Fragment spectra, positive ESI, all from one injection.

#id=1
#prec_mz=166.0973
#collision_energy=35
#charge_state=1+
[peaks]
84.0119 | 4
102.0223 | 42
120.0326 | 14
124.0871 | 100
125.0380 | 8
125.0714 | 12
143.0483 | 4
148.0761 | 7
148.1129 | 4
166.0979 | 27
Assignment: Composition C8H12N3O+; not identified further. Another ion of the same compound would help confirm this. Retention time: 14.5 min.
Annotated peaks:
- 124.0871 C6H10N3+ loss of C2H2O
- 125.0714 C6H9N2O+ loss of C2H3N
- 166.0979 C8H12N3O+ (precursor)

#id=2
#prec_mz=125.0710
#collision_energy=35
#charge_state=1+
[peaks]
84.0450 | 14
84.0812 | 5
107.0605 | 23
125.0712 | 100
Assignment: Composition C6H9N2O+; not identified further. Retention time: 14.4 min.
Annotated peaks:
- 84.0450 C4H6NO+ loss of C2H3N
- 107.0605 C6H7N2+ loss of H2O
- 125.0712 C6H9N2O+ (precursor)

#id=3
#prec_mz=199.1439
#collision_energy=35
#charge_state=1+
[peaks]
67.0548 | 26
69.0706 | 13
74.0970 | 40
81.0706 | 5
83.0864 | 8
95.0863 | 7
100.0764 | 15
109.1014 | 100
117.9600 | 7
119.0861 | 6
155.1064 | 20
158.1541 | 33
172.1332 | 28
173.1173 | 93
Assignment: Composition C10H19N2O2+; not identified further. Retention time: 14.4 min.
Annotated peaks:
- 67.0548 C5H7+ loss of C5H12N2O2
- 69.0706 C5H9+ loss of C5H10N2O2
- 74.0970 C4H12N+ loss of C6H7NO2
- 81.0706 C6H9+ loss of C4H10N2O2
- 83.0864 C6H11+ loss of C4H8N2O2
- 95.0863 C7H11+ loss of C3H8N2O2
- 100.0764 C5H10NO+ loss of C5H9NO
- 109.1014 C8H13+ loss of C2H6N2O2
- 119.0861 C9H11+ loss of CH8N2O2
- 155.1064 C9H15O2+ loss of CH4N2
- 172.1332 C9H18NO2+ loss of HCN

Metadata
Sample metadata: blank injection
